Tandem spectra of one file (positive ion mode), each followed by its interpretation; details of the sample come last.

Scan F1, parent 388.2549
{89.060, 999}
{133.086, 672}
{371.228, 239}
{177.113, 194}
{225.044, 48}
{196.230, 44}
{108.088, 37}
Best structure, with high confidence: Octaethylene glycol, OCCOCCOCCOCCOCCOCCOCCOCCO (C16H34O9, [M+NH4]+). Retention time: 223 s.
Peak formulas, by exact mass: 89.060 = C4H9O2+ (*CCOCCO); 133.086 = C6H13O3+ (*CCOCCOCCO); 177.113 = C8H17O4+ (*CCOCCOCCOCCO); 371.228 = C16H35O9+ loss of NH3
Ranked candidates for C16H34O9 [M+NH4]+: 0.90 Octaethylene glycol, OCCOCCOCCOCCOCCOCCOCCOCCO; 0.10 not listed

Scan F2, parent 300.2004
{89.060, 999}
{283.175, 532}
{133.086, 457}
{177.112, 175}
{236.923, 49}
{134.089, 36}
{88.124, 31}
Best structure, with high confidence: Hexaethylene glycol, OCCOCCOCCOCCOCCOCCO (C12H26O7, [M+NH4]+). Retention time: 229 s.
Peak formulas, by exact mass: 89.060 = C4H9O2+ (*CCOCCO); 133.086 = C6H13O3+ (*CCOCCOCCO); 283.175 = C12H27O7+ loss of NH3
Ranked candidates for C12H26O7 [M+NH4]+: 0.94 Hexaethylene glycol, OCCOCCOCCOCCOCCOCCO; 0.06 not listed

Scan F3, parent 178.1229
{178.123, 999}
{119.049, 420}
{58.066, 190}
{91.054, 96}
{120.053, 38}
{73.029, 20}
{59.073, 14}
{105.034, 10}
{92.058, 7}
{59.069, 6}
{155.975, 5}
Ion formula C11H16NO+; adduct and structure open. Class: Benzene and substituted derivatives. Retention time: 231 s.
Peak formulas, by exact mass: 58.066 = C3H8N+; 91.054 = C7H7+ loss of C4H9NO; 119.049 = C8H7O+ loss of C3H9N; 178.123 = precursor
Ranked candidates for C11H16NO [M]+: 0.34 (3-formylphenyl)methyl-trimethylazanium, C[N+](C)(C)Cc1cccc(C=O)c1; 0.27 (2-formylphenyl)methyl-trimethylazanium, C[N+](C)(C)Cc1ccccc1C=O; 0.16 trimethyl(phenacyl)azanium, C[N+](C)(C)CC(=O)c1ccccc1; 0.04 (4-formylphenyl)methyl-trimethylazanium, C[N+](C)(C)Cc1ccc(C=O)cc1; 0.19 not listed

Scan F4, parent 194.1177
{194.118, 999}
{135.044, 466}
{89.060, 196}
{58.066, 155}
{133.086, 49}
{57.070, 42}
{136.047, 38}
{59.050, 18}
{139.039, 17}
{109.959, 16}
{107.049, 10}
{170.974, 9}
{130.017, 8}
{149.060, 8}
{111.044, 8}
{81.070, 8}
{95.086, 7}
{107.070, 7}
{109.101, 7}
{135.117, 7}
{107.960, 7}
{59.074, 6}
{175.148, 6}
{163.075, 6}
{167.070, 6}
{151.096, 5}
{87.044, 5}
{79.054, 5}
Ion formula C11H16NO2+; adduct and structure open. Retention time: 248 s.
Peak formulas, by exact mass: 57.070 = C4H9+; 58.066 = C3H8N+; 135.044 = C8H7O2+ loss of C3H9N; 194.118 = precursor
Ranked candidates for C11H16NO2 [M]+: 0.15 (4-carboxyphenyl)methyl-trimethylazanium, C[N+](C)(C)Cc1ccc(C(=O)O)cc1; 0.85 not listed

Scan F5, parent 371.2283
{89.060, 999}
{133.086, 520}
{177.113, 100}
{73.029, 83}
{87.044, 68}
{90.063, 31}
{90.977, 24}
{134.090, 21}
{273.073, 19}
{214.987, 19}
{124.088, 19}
Best structure, with high confidence: Octaethylene glycol, OCCOCCOCCOCCOCCOCCOCCOCCO (C16H34O9, [M+H]+). Retention time: 241 s.
Peak formulas, by exact mass: 73.029 = C3H5O2+; 87.044 = C4H7O2+; 89.060 = C4H9O2+ (*CCOCCO); 133.086 = C6H13O3+ (*CCOCCOCCO); 177.113 = C8H17O4+ (*CCOCCOCCOCCO)
Ranked candidates for C16H34O9 [M+H]+: 0.91 Octaethylene glycol, OCCOCCOCCOCCOCCOCCOCCOCCO; 0.09 not listed

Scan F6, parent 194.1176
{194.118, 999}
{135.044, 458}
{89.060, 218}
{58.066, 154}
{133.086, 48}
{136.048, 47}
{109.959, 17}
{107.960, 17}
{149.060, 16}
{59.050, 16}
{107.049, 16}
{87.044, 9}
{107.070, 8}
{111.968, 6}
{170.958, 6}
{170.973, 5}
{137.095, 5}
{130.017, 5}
Ion formula C11H16NO2+; adduct and structure open. Retention time: 227 s.
Peak formulas, by exact mass: 58.066 = C3H8N+; 135.044 = C8H7O2+ loss of C3H9N; 194.118 = precursor
Ranked candidates for C11H16NO2 [M]+: 0.15 (4-carboxyphenyl)methyl-trimethylazanium, C[N+](C)(C)Cc1ccc(C(=O)O)cc1; 0.85 not listed

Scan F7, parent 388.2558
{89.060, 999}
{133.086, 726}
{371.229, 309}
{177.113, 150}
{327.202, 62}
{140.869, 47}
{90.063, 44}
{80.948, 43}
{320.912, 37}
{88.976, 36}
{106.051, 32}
Best structure, with high confidence: Octaethylene glycol, OCCOCCOCCOCCOCCOCCOCCOCCO (C16H34O9, [M+NH4]+). Class: Organooxygen compounds. Retention time: 233 s.
Peak formulas, by exact mass: 89.060 = C4H9O2+ (*CCOCCO); 133.086 = C6H13O3+ (*CCOCCOCCO); 177.113 = C8H17O4+ (*CCOCCOCCOCCO); 327.202 = C14H31O8+ (*OCCOCCOCCOCCOCCOCCOCCO); 371.229 = C16H35O9+ loss of NH3
Ranked candidates for C16H34O9 [M+NH4]+: 0.90 Octaethylene glycol, OCCOCCOCCOCCOCCOCCOCCOCCO; 0.10 not listed

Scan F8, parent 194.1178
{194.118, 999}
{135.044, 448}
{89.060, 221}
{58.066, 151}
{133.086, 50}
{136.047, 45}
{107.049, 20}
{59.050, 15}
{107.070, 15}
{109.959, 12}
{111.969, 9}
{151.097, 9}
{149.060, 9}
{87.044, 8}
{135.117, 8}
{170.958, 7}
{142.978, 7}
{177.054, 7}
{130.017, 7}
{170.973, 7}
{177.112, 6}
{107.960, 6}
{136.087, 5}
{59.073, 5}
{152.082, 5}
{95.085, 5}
Ion formula C11H16NO2+; adduct and structure open. Retention time: 238 s.
Peak formulas, by exact mass: 58.066 = C3H8N+; 107.049 = C7H7O+ loss of C4H9NO; 135.044 = C8H7O2+ loss of C3H9N; 194.118 = precursor
Ranked candidates for C11H16NO2 [M]+: 0.15 (4-carboxyphenyl)methyl-trimethylazanium, C[N+](C)(C)Cc1ccc(C(=O)O)cc1; 0.85 not listed

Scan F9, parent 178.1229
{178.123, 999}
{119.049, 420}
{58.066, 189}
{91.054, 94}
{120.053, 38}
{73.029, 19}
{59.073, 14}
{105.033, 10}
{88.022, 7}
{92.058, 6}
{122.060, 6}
Ion formula C11H16NO+; adduct and structure open. Retention time: 251 s.
Peak formulas, by exact mass: 58.066 = C3H8N+; 91.054 = C7H7+ loss of C4H9NO; 119.049 = C8H7O+ loss of C3H9N; 178.123 = precursor
Ranked candidates for C11H16NO [M]+: 0.34 (3-formylphenyl)methyl-trimethylazanium, C[N+](C)(C)Cc1cccc(C=O)c1; 0.27 (2-formylphenyl)methyl-trimethylazanium, C[N+](C)(C)Cc1ccccc1C=O; 0.16 trimethyl(phenacyl)azanium, C[N+](C)(C)CC(=O)c1ccccc1; 0.04 (4-formylphenyl)methyl-trimethylazanium, C[N+](C)(C)Cc1ccc(C=O)cc1; 0.19 not listed

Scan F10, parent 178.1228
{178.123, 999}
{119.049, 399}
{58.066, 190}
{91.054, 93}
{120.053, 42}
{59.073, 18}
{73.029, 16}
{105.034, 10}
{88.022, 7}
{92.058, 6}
Ion formula C11H16NO+; adduct and structure open. Class: Benzene and substituted derivatives. Retention time: 241 s.
Peak formulas, by exact mass: 58.066 = C3H8N+; 91.054 = C7H7+ loss of C4H9NO; 119.049 = C8H7O+ loss of C3H9N; 178.123 = precursor
Ranked candidates for C11H16NO [M]+: 0.34 (3-formylphenyl)methyl-trimethylazanium, C[N+](C)(C)Cc1cccc(C=O)c1; 0.27 (2-formylphenyl)methyl-trimethylazanium, C[N+](C)(C)Cc1ccccc1C=O; 0.16 trimethyl(phenacyl)azanium, C[N+](C)(C)CC(=O)c1ccccc1; 0.04 (4-formylphenyl)methyl-trimethylazanium, C[N+](C)(C)Cc1ccc(C=O)cc1; 0.19 not listed

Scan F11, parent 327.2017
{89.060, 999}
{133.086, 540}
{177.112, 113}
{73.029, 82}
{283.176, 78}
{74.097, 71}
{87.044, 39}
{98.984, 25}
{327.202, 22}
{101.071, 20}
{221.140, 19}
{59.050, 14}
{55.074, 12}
Best structure, with high confidence: heptaethylene glycol, OCCOCCOCCOCCOCCOCCOCCO (C14H30O8, [M+H]+). Class: Organooxygen compounds. Retention time: 251 s.
Peak formulas, by exact mass: 73.029 = C3H5O2+; 89.060 = C4H9O2+ (*CCOCCO); 133.086 = C6H13O3+ (*CCOCCOCCO); 177.112 = C8H17O4+ (*CCOCCOCCOCCO); 283.176 = C12H27O7+ loss of C2H4O; 327.202 = precursor
Ranked candidates for C14H30O8 [M+H]+: 0.99 heptaethylene glycol, OCCOCCOCCOCCOCCOCCOCCO; 0.01 not listed

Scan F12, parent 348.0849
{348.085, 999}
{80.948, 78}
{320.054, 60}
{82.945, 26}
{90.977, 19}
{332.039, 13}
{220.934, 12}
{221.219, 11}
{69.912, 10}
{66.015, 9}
Not annotated. Retention time: 227 s.

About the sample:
Acquired on: Q Exactive
Study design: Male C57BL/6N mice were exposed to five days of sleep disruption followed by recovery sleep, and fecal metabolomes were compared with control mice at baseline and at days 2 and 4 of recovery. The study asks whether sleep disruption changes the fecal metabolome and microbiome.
Run details: run type: blank; method: C18 UHPLC, Q Exactive, positive mode
Data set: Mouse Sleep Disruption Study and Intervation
